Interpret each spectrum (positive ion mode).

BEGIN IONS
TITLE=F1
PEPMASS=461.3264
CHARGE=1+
81.0703 4 C6H9+
93.0702 4 C7H9+
95.0856 13 C7H11+
105.0702 5 C8H9+
107.0856 6 C8H11+
109.1014 10 C8H13+
111.0806 16 C7H11O+
121.1015 4 C9H13+
125.0966 4 C8H13O+
137.0963 22 C9H13O+
147.1169 8 C11H15+
155.1068 14 C9H15O2+
173.1179 18 C9H17O3+
175.1125 4 C12H15O+
251.1797 29 C19H23+
269.1900 91 C19H25O+ (C9H20O4 lost)
287.2004 100 C19H27O2+ (C9H18O3 lost)
317.2102 6 C20H29O3+ (C8H16O2 lost)
END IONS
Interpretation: Composition C28H45O5+; not identified further. (p = 0.99). RT 7.9 min.

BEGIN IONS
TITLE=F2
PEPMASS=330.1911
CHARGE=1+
87.0442 16 C4H7O2+
91.0544 100 C7H7+
103.0390 8 C4H7O3+
117.0548 38 C5H9O3+
131.0702 10 C6H11O3+ (C10H17NO3 lost)
135.0653 17 C5H11O4+ (C11H17NO2 lost)
END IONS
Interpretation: Composition C16H28NO6+; not identified further. (p = 1.00). RT 7.7 min.

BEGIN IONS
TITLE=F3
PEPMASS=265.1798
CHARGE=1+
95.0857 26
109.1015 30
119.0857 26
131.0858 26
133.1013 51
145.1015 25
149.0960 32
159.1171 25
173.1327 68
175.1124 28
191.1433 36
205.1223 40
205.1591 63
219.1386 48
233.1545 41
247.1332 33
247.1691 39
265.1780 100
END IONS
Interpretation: No annotation. RT 8.2 min.

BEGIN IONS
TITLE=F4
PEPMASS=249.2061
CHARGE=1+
105.0702 16 C8H9+ (C5H20O4 lost)
107.0856 17 C8H11+ (C5H18O4 lost)
115.1119 100 C7H15O+ (C6H14O3 lost)
117.0912 57 C6H13O2+ (C7H16O2 lost)
119.0855 15 C9H11+ (C4H18O4 lost)
133.1012 22 C10H13+ (C3H16O4 lost)
145.1017 18
147.1171 17 C11H15+ (C2H14O4 lost)
157.1016 15
161.1326 19 C12H17+ (CH12O4 lost)
171.1168 17
173.1541 61 C10H21O2+ (C3H8O2 lost)
175.1127 17
177.0545 20
189.0910 22
189.1277 23
203.1440 30
231.1382 40
END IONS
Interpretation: Likely formula C13H28O4 ([M+H]+, ion C13H29O4+). Likely class: Organooxygen compounds. (p = 0.97). RT 8.1 min.

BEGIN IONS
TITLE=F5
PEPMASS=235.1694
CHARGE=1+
105.0702 8 C8H9+ (C7H14O2 lost)
107.0857 8 C8H11+ (C7H12O2 lost)
109.1013 7 C8H13+ (C7H10O2 lost)
119.0857 13 C9H11+ (C6H12O2 lost)
125.0598 15 C7H9O2+ (C8H14 lost)
133.1012 11 C10H13+ (C5H10O2 lost)
135.0805 16 C9H11O+ (C6H12O lost)
137.0963 6 C9H13O+ (C6H10O lost)
147.1168 7 C11H15+ (C4H8O2 lost)
149.0966 9 C10H13O+ (C5H10O lost)
161.0963 22 C11H13O+ (C4H10O lost)
163.1119 8 C11H15O+ (C4H8O lost)
175.1121 7 C12H15O+ (C3H8O lost)
175.1482 7 C13H19+ (C2H4O2 lost)
179.1069 72 C11H15O2+ (C4H8 lost)
189.1275 7 C13H17O+ (C2H6O lost)
217.1591 34 C15H21O+ (H2O lost)
235.1696 100 C15H23O2+ precursor
END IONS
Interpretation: Likely formula C15H22O2 ([M+H]+, ion C15H23O2+). (p = 0.84). RT 8.1 min.

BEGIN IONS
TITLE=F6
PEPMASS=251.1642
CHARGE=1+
81.0701 13 C6H9+ (C9H14O3 lost)
87.0442 29 C4H7O2+ (C11H16O lost)
95.0492 15 C6H7O+ (C9H16O2 lost)
95.0856 20 C7H11+ (C8H12O3 lost)
107.0856 24 C8H11+ (C7H12O3 lost)
109.0648 13 C7H9O+ (C8H14O2 lost)
121.1012 14 C9H13+ (C6H10O3 lost)
123.1169 17 C9H15+ (C6H8O3 lost)
133.1014 13 C10H13+ (C5H10O3 lost)
135.0807 13 C9H11O+ (C6H12O2 lost)
147.1170 22 C11H15+ (C4H8O3 lost)
165.1276 21 C11H17O+ (C4H6O2 lost)
173.1325 14 C13H17+ (C2H6O3 lost)
175.1119 18 C12H15O+ (C3H8O2 lost)
191.1432 17 C13H19O+ (C2H4O2 lost)
215.1434 32 C15H19O+ (2 H2O lost)
233.1538 33 C15H21O2+ (H2O lost)
251.1641 100 C15H23O3+ precursor
END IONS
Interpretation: Likely formula C15H22O3 ([M+H]+, ion C15H23O3+). Likely class: Prenol lipids. (p = 0.90). RT 7.7 min.

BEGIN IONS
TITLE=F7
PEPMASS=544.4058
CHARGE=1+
83.0858 14 C6H11+
87.0443 7 C4H7O2+
89.0598 41 C4H9O2+
101.0599 14 C5H9O2+
103.0755 100 C5H11O2+
115.0754 18 C6H11O2+
117.0911 75 C6H13O2+
131.0706 11 C6H11O3+
133.0860 33 C6H13O3+
161.1175 45 C8H17O3+
175.1330 29 C9H19O3+
177.1124 8 C8H17O4+
219.1594 20 C11H23O4+
233.1751 8 C12H25O4+
277.2011 5 C14H29O5+
323.1017 5
371.2281 10 C16H35O9+ (C10H23NO lost)
447.3471 15
END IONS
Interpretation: Likely formula C26H54O10 ([M+NH4]+, ion C26H58NO10+). Likely class: Organooxygen compounds. (p = 0.98). RT 7.8 min.
Structure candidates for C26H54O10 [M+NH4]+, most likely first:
  OCCCCCCCCCCOCCOCCOCCOCCOCCOCCOCCOCCO (in silico): 10%
  CCCCCCCCC(O)COCCOCCOCCOCCOCCOCCOCCOCCO: 4%
  none of these: 86%

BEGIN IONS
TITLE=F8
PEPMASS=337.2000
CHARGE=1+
81.0701 11 C6H9+
97.0285 25 C5H5O2+
109.0648 7 C7H9O+
119.0859 7 C9H11+
123.0805 6 C8H11O+
129.0548 5 C6H9O3+
135.0805 4 C9H11O+
147.0808 4 C10H11O+ (C9H18O4 lost)
151.0754 24 C9H11O2+ (C10H18O3 lost)
161.0965 8 C11H13O+ (C8H16O4 lost)
175.1120 5 C12H15O+ (C7H14O4 lost)
189.1279 10 C13H17O+ (C6H12O4 lost)
207.1385 14 C13H19O2+ (C6H10O3 lost)
235.1331 74 C14H19O3+ (C5H10O2 lost)
305.1745 9 C18H25O4+ (CH4O lost)
319.1897 10 C19H27O4+ (H2O lost)
319.2271 6
337.2005 100 C19H29O5+ precursor
END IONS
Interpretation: Composition C19H29O5+; not identified further. (p = 1.00). RT 7.7 min.

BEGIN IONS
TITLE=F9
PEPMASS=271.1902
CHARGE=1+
83.0858 12 C6H11+ (C9H16O4 lost)
95.0857 16 C7H11+ (C8H16O4 lost)
97.0649 9 C6H9O+ (C9H18O3 lost)
107.0856 16 C8H11+ (C7H16O4 lost)
109.1013 73 C8H13+ (C7H14O4 lost)
115.0755 20 C6H11O2+ (C9H16O2 lost)
119.0857 19 C9H11+ (C6H16O4 lost)
121.1012 12 C9H13+ (C6H14O4 lost)
133.1013 10 C10H13+ (C5H14O4 lost)
135.0804 12 C9H11O+ (C6H16O3 lost)
149.1327 100 C11H17+ (C4H10O4 lost)
189.1640 33 C14H21+ (CH6O4 lost)
193.1588 10 C13H21O+ (C2H6O3 lost)
207.1746 10 C14H23O+ (CH2O2 + H2O lost)
217.1593 29 C15H21O+ (3 H2O lost)
225.1850 9 C14H25O2+ (CH2O2 lost)
235.1696 15 C15H23O2+ (2 H2O lost)
253.1800 15 C15H25O3+ (H2O lost)
END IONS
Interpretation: Likely formula C15H26O4 ([M+H]+, ion C15H27O4+). (p = 0.92). RT 7.8 min.

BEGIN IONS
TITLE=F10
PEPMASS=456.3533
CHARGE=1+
81.0703 2
83.0857 44 C6H11+
87.0442 9 C4H7O2+
89.0599 100 C4H9O2+
97.1012 14 C7H13+
109.1014 3
117.0916 2
131.0705 16 C6H11O3+
133.0861 80 C6H13O3+
139.1479 3
145.0862 21 C7H13O3+
177.1121 32 C8H17O4+
195.1234 2
221.1382 3
239.1498 2
283.1749 72 C12H27O7+ (C10H23NO lost)
421.3162 19 C22H45O7+ (H2O + NH3 lost)
447.3460 3
END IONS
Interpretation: Likely formula C22H46O8 ([M+NH4]+, ion C22H50NO8+). (p = 0.99). RT 7.7 min.

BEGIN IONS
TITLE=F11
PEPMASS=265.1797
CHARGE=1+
95.0857 8 C7H11+ (C9H14O3 lost)
105.0700 14 C8H9+ (C8H16O3 lost)
107.0856 14 C8H11+ (C8H14O3 lost)
119.0857 12 C9H11+ (C7H14O3 lost)
121.1013 8 C9H13+ (C7H12O3 lost)
125.0598 14 C7H9O2+ (C9H16O lost)
131.0858 16 C10H11+ (C6H14O3 lost)
133.1014 15 C10H13+ (C6H12O3 lost)
145.1014 26 C11H13+ (C5H12O3 lost)
147.1172 9 C11H15+ (C5H10O3 lost)
159.1171 8 C12H15+ (C4H10O3 lost)
187.1485 56 C14H19+ (C2H6O3 lost)
189.1273 8 C13H17O+ (C3H8O2 lost)
205.1590 28 C14H21O+ (C2H4O2 lost)
215.1436 16 C15H19O+ (CH6O2 lost)
233.1541 9 C15H21O2+ (CH4O lost)
247.1695 7 C16H23O2+ (H2O lost)
265.1796 100 C16H25O3+ precursor
END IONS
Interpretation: Composition C16H25O3+; not identified further. (p = 1.00). RT 7.8 min.

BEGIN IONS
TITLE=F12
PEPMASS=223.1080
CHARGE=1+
93.0700 10 C7H9+ (C4H6N2O3 lost)
107.0856 8 C8H11+ (C3H4N2O3 lost)
121.1012 4 C9H13+ (C2H2N2O3 lost)
135.0916 11 C8H11N2+ (C3H4O3 lost)
135.1168 9 C10H15+ (CN2O3 lost)
139.0754 6 C8H11O2+ (C3H4N2O lost)
153.1023 9 C8H13N2O+ (C3H2O2 lost)
160.0997 7
163.0578 6
163.0868 100 C9H11N2O+ (C2H4O2 lost)
177.0734 4
177.1273 5
178.1102 6
188.0947 24 C11H12N2O+•
195.1131 12 C10H15N2O2+ (CO lost)
205.0974 91 C11H13N2O2+ (H2O lost)
206.1052 10
223.1083 43 C11H15N2O3+ precursor
END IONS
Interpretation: Likely formula C11H14N2O3 ([M+H]+, ion C11H15N2O3+). (p = 0.92). RT 7.9 min.

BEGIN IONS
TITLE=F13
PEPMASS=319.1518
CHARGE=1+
93.0699 3 C7H9+
107.0857 3 C8H11+
119.0856 4 C9H11+
131.0857 2 C10H11+ (C6H13NaO5 lost)
135.0806 3 C9H11O+ (C7H13NaO4 lost)
143.0856 4 C11H11+ (C5H13NaO5 lost)
145.1016 3 C11H13+ (C5H11NaO5 lost)
185.0968 3 C13H13O+ (C3H11NaO4 lost)
185.1328 4 C14H17+ (C2H7NaO5 lost)
199.1487 3 C15H19+ (CH5NaO5 lost)
227.1428 6 C16H19O+ (H5NaO4 lost)
231.1360 11 C13H20NaO2+ (C3H4O3 lost)
245.1158 3 C13H18NaO3+ (C3H6O2 lost)
259.1322 3 C16H19O3+ (H5NaO2 lost)
273.1478 4
301.1421 4 C16H22NaO4+ (H2O lost)
301.1799 3
319.1519 100 C16H24NaO5+ precursor
END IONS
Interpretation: Likely formula C16H24O5 ([M+Na]+, ion C16H24NaO5+). (p = 0.92). RT 8.1 min.

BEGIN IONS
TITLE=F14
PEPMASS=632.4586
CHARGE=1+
75.0444 14 C3H7O2+
87.0442 11 C4H7O2+
89.0599 53 C4H9O2+
99.0805 9 C6H11O+
101.0595 26 C5H9O2+
103.0755 100 C5H11O2+
115.0757 18 C6H11O2+
117.0911 45 C6H13O2+
133.0862 30 C6H13O3+
147.1016 34 C7H15O3+
161.1176 35 C8H17O3+
173.1167 14 C9H17O3+
175.1332 14 C9H19O3+
184.0735 8
191.1281 9 C9H19O4+
205.1439 14 C10H21O4+
219.1597 10 C11H23O4+
447.3447 13
END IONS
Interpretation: Likely formula C30H62O12 ([M+NH4]+, ion C30H66NO12+). Likely class: Organooxygen compounds. (p = 0.99). RT 7.8 min.

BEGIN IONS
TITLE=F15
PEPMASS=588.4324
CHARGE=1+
83.0858 8 C6H11+
87.0442 10 C4H7O2+
89.0598 63 C4H9O2+
97.1012 3
101.0598 20 C5H9O2+
103.0755 100 C5H11O2+
115.0755 11 C6H11O2+
117.0547 6 C5H9O3+
117.0911 40 C6H13O2+
131.0702 11 C6H11O3+
133.0862 17 C6H13O3+
147.1018 39 C7H15O3+
161.1176 37 C8H17O3+
175.1334 11 C9H19O3+
177.1125 6 C8H17O4+
205.1431 13 C10H21O4+
219.1593 8 C11H23O4+
447.3447 13
END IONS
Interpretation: Likely formula C28H58O11 ([M+NH4]+, ion C28H62NO11+). (p = 0.99). RT 7.8 min.
Structure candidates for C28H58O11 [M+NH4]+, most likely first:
  OCCCCCCCCCCOCCOCCOCCOCCOCCOCCOCCOCCOCCO (in silico): 9%
  CCCCCCCCOCCOCCOCCOCCOCCOCCOCCOCCOCCOCCO: 7%
  CCCCCCCOCCOCCOCCOCCOCCOCCOCCOCCOCCOCCOC: 4%
  none of these: 80%

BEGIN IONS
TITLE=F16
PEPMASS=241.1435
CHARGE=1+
81.0702 4
95.0493 7 C6H7O+ (C7H14O3 lost)
99.0441 21 C5H7O2+ (C8H14O2 lost)
107.0856 4
109.0649 49 C7H9O+ (C6H12O3 lost)
121.1013 33 C9H13+ (C4H8O4 lost)
123.0805 100 C8H11O+ (C5H10O3 lost)
127.0755 17 C7H11O2+ (C6H10O2 lost)
139.1119 5 C9H15O+ (C4H6O3 lost)
141.0911 13 C8H13O2+ (C5H8O2 lost)
145.1012 10 C11H13+ (C2H8O4 lost)
149.0964 39 C10H13O+ (C3H8O3 lost)
151.0756 9 C9H11O2+ (C4H10O2 lost)
163.1119 16 C11H15O+ (C2H6O3 lost)
173.0963 9 C12H13O+ (CH8O3 lost)
183.1018 85 C10H15O3+ (C3H6O lost)
191.1069 14 C12H15O2+ (CH6O2 lost)
199.9705 5
END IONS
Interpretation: Composition C13H21O4+; not identified further. (p = 1.00). RT 7.8 min.

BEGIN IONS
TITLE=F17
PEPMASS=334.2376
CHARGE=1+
93.0698 23 C7H9+
95.0856 38 C7H11+
109.0651 7 C7H9O+
119.0856 11 C9H11+
121.0649 15 C8H9O+
135.0805 33 C9H11O+ (C11H21NO2 lost)
137.0964 100 C9H13O+ (C11H19NO2 lost)
149.0966 22 C10H13O+ (C10H19NO2 lost)
153.0916 27 C9H13O2+ (C11H19NO lost)
187.1119 7 C13H15O+ (C7H17NO2 lost)
205.1236 31
229.1590 21 C16H21O+ (C4H11NO2 lost)
260.1649 17 C16H22NO2+ (C4H10O lost)
271.1688 37 C18H23O2+ (C2H9NO lost)
289.1795 21 C18H25O3+ (C2H7N lost)
293.1711 6
316.2282 16 C20H30NO2+ (H2O lost)
334.2397 11 C20H32NO3+ precursor
END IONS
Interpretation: Composition C20H32NO3+; not identified further. (p = 1.00). RT 8.0 min.

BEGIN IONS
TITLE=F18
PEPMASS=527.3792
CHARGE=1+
89.0600 21
97.0651 4
99.0807 4 C6H11O+
101.0599 15 C5H9O2+
101.0959 3 C6H13O+
103.0754 100 C5H11O2+
115.0754 16 C6H11O2+
117.0911 72 C6H13O2+
131.0703 6
133.0858 6
161.1174 38 C8H17O3+
175.1333 18 C9H19O3+
197.8998 3
219.1585 9 C11H23O4+
320.0102 3
447.3461 14
448.3503 5
END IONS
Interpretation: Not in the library, but it fragments like PPG (8) (CC(O)COC(C)COC(C)COC(C)COC(C)COC(C)COC(C)COC(C)CO) offset by +44.0262 = +C2H4O. 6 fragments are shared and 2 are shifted. So [M+H]+ of C26H54O10. Treat the relationship as a lead only. RT 7.8 min.

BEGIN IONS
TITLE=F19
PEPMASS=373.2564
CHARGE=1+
79.0546 2 C6H7+
79.9575 1
95.0858 2 C7H11+
97.0648 2 C6H9O+
109.1013 2 C8H13+
119.0856 1 C9H11+
121.1012 1 C9H13+
123.0807 2 C8H11O+
125.0958 1 C8H13O+
129.0685 1
157.1014 2 C12H13+
159.1159 1
183.1179 1
271.8578 1
308.1375 2
328.1475 2
355.1924 2
373.2578 100 C18H38NaO6+ precursor
END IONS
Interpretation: Likely formula C18H38O6 ([M+Na]+, ion C18H38NaO6+). Likely class: Organooxygen compounds. This ion alone may not settle the call. (p = 0.92). RT 7.7 min.

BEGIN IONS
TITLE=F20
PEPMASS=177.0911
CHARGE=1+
91.0543 2
131.0856 14 C10H11+ (CH2O2 lost)
159.0807 100 C11H11O+ (H2O lost)
177.0912 74 C11H13O2+ precursor
END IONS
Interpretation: Likely formula C11H12O2 ([M+H]+, ion C11H13O2+). (p = 0.77). RT 7.9 min.

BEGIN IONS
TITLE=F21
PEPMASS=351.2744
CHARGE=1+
83.0857 82 C6H11+
89.0599 100 C4H9O2+
97.1013 29 C7H13+
107.0856 6 C8H11+
109.0647 6 C7H9O+
123.0804 19 C8H11O+
133.0861 56 C6H13O3+
135.0802 7 C9H11O+
177.1126 13 C8H17O4+ (C10H22O2 lost)
195.1230 59 C8H19O5+ (C10H20O lost)
263.1990 7
273.1494 6
291.1568 7
293.1712 8
305.1740 7
315.1580 8
333.1702 14
333.2059 8
END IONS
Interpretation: Likely formula C18H38O6 ([M+H]+, ion C18H39O6+). Likely class: Organooxygen compounds. (p = 0.92). RT 7.6 min.
Structure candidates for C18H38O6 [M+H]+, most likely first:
  OCCCCCCCCCCOCCOCCOCCOCCO (in silico): 16%
  1-[2-[2-[2-(2-hydroxyethoxy)ethoxy]ethoxy]ethoxy]decan-2-ol, CCCCCCCCC(O)COCCOCCOCCOCCO: 3%
  none of these: 81%

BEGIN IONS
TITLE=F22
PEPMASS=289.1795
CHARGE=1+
93.0700 43 C7H9+ (C11H16O3 lost)
95.0856 42 C7H11+ (C11H14O3 lost)
107.0856 14 C8H11+ (C10H14O3 lost)
109.0649 14 C7H9O+ (C11H16O2 lost)
111.0805 26 C7H11O+ (C11H14O2 lost)
119.0857 14 C9H11+ (C9H14O3 lost)
121.0649 58 C8H9O+ (C10H16O2 lost)
135.0805 47 C9H11O+ (C9H14O2 lost)
137.0962 100 C9H13O+ (C9H12O2 lost)
145.1014 15 C11H13+ (C7H12O3 lost)
149.0963 17 C10H13O+ (C8H12O2 lost)
153.0912 45 C9H13O2+ (C9H12O lost)
187.1119 15 C13H15O+ (C5H10O2 lost)
205.1226 41 C13H17O2+ (C5H8O lost)
229.1588 18 C16H21O+ (C2H4O2 lost)
231.1382 14 C15H19O2+ (C3H6O lost)
271.1692 16 C18H23O2+ (H2O lost)
289.1792 19 C18H25O3+ precursor
END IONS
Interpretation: Composition C18H25O3+; not identified further. (p = 1.00) Possibly an in-source product of F17. RT 7.9 min.

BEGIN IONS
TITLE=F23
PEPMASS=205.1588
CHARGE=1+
81.0701 69 C6H9+ (C8H12O lost)
95.0492 94 C6H7O+ (C8H14 lost)
95.0856 23 C7H11+ (C7H10O lost)
105.0700 35 C8H9+ (C6H12O lost)
107.0856 29 C8H11+ (C6H10O lost)
109.0649 51 C7H9O+ (C7H12 lost)
109.1013 51 C8H13+ (C6H8O lost)
119.0857 31 C9H11+ (C5H10O lost)
123.0806 28 C8H11O+ (C6H10 lost)
123.1169 84 C9H15+ (C5H6O lost)
135.0806 24 C9H11O+ (C5H10 lost)
145.1013 45 C11H13+ (C3H8O lost)
147.1170 100 C11H15+ (C3H6O lost)
149.0964 25 C10H13O+ (C4H8 lost)
161.1329 24 C12H17+ (C2H4O lost)
163.1484 27 C12H19+ (C2H2O lost)
187.1482 31 C14H19+ (H2O lost)
205.1590 96 C14H21O+ precursor
END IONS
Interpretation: Composition C14H21O+; not identified further. (p = 1.00). RT 7.7 min.

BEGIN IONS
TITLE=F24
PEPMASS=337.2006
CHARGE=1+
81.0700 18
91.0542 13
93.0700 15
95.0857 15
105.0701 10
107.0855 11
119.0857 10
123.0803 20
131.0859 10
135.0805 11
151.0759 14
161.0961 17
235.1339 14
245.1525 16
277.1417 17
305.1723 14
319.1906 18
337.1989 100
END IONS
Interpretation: Not annotated. RT 8.2 min.

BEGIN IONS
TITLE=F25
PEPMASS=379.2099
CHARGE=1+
95.0857 3 C7H11+
97.0650 2 C6H9O+
107.0855 3 C8H11+
111.0055 11 C3H4NaO3+
133.1024 3
135.0809 3 C9H11O+
151.0756 3 C9H11O2+
161.0967 2 C11H13O+
273.1835 9 C16H26NaO2+ (C3H6O4 lost)
291.1930 43 C16H28NaO3+ (C3H4O3 lost)
299.1993 2 C18H28NaO2+ (CH4O4 lost)
315.1946 3 C18H28NaO3+ (CH2O2 + H2O lost)
317.2105 8
319.1524 3 C16H24NaO5+ (C3H8O lost)
343.1903 6
347.1486 3
361.1996 19 C19H30NaO5+ (H2O lost)
379.2108 100 C19H32NaO6+ precursor
END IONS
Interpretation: Likely formula C19H32O6 ([M+Na]+, ion C19H32NaO6+). (p = 0.94). RT 8.0 min.

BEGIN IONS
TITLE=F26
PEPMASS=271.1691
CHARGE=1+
93.0701 34 C7H9+ (C11H14O2 lost)
95.0856 17 C7H11+ (C11H12O2 lost)
109.0649 14 C7H9O+ (C11H14O lost)
113.0598 13 C6H9O2+ (C12H14 lost)
123.0807 16 C8H11O+ (C10H12O lost)
135.0806 58 C9H11O+ (C9H12O lost)
137.0963 22 C9H13O+ (C9H10O lost)
141.0912 100 C8H13O2+ (C10H10 lost)
145.1016 16 C11H13+ (C7H10O2 lost)
149.0964 52 C10H13O+ (C8H10O lost)
171.1172 18 C13H15+ (C5H8O2 lost)
173.0963 28 C12H13O+ (C6H10O lost)
187.1122 33 C13H15O+ (C5H8O lost)
211.1496 19
213.1280 31 C15H17O+ (C3H6O lost)
229.1589 44 C16H21O+ (C2H2O lost)
253.1594 15 C18H21O+ (H2O lost)
271.1660 46
END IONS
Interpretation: Composition C18H23O2+; not identified further. (p = 0.99). RT 8.0 min.

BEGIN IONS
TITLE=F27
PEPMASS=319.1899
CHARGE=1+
91.0544 7 C7H7+
117.0702 6 C9H9+
129.0701 7 C10H9+ (C9H18O4 lost)
131.0855 7 C10H11+ (C9H16O4 lost)
135.0808 9 C9H11O+ (C10H16O3 lost)
143.0855 15 C11H11+ (C8H16O4 lost)
145.1014 6 C11H13+ (C8H14O4 lost)
153.0914 6 C9H13O2+ (C10H14O2 lost)
157.1020 9 C12H13+ (C7H14O4 lost)
181.1019 5
183.1171 8 C14H15+ (C5H12O4 lost)
185.0963 7 C13H13O+ (C6H14O3 lost)
185.1328 16 C14H17+ (C5H10O4 lost)
199.1482 9 C15H19+ (C4H8O4 lost)
209.1321 10 C16H17+ (C3H10O4 lost)
227.1427 12 C16H19O+ (C3H8O3 lost)
287.1379 5
319.1893 100 C19H27O4+ precursor
END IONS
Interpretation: Composition C19H27O4+; not identified further. (p = 1.00). RT 8.0 min.

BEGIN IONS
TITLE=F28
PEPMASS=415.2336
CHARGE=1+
79.0546 6 C6H7+
81.0701 12 C6H9+
83.0857 32 C6H11+
93.0698 11 C7H9+
95.0492 6 C6H7O+
97.1013 90 C7H13+
107.0855 25 C8H11+
111.0806 5 C7H11O+
123.0809 6 C8H11O+
125.0963 100 C8H13O+
135.0807 11 C9H11O+
153.0912 12 C9H13O2+
171.1022 12 C9H15O3+
189.1122 70 C9H17O4+
227.1285 52 C12H19O4+ (C9H16O4 lost)
312.2890 16
397.2239 6 C21H33O7+ (H2O lost)
415.2284 48 C21H35O8+ precursor
END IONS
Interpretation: Composition C21H35O8+; not identified further. (p = 0.94). RT 8.0 min.

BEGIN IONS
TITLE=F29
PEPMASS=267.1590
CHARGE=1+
95.0856 44 C7H11+ (C8H12O4 lost)
107.0856 44 C8H11+ (C7H12O4 lost)
109.1013 56 C8H13+ (C7H10O4 lost)
119.0858 61 C9H11+ (C6H12O4 lost)
121.1013 41 C9H13+ (C6H10O4 lost)
123.0805 53 C8H11O+ (C7H12O3 lost)
133.1014 41 C10H13+ (C5H10O4 lost)
161.1326 38 C12H17+ (C3H6O4 lost)
163.1119 46 C11H15O+ (C4H8O3 lost)
189.1637 46 C14H21+ (CH2O4 lost)
203.1433 39 C14H19O+ (CH2O2 + H2O lost)
207.1747 48
209.1177 40 C12H17O3+ (C3H6O lost)
221.1538 94 C14H21O2+ (CH2O2 lost)
231.1749 85
249.1487 100 C15H21O3+ (H2O lost)
249.1852 99
267.1586 47 C15H23O4+ precursor
END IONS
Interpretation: Composition C15H23O4+; not identified further. (p = 1.00). RT 8.1 min.

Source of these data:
Organism or sample type: Pseudo-nitzschia delicatissima
Acquired on: Q-Exactive
Extract: filtered (DOM)
Material: culture dissolved organic matter
Dataset: Pseudonitzschia Metabolomes
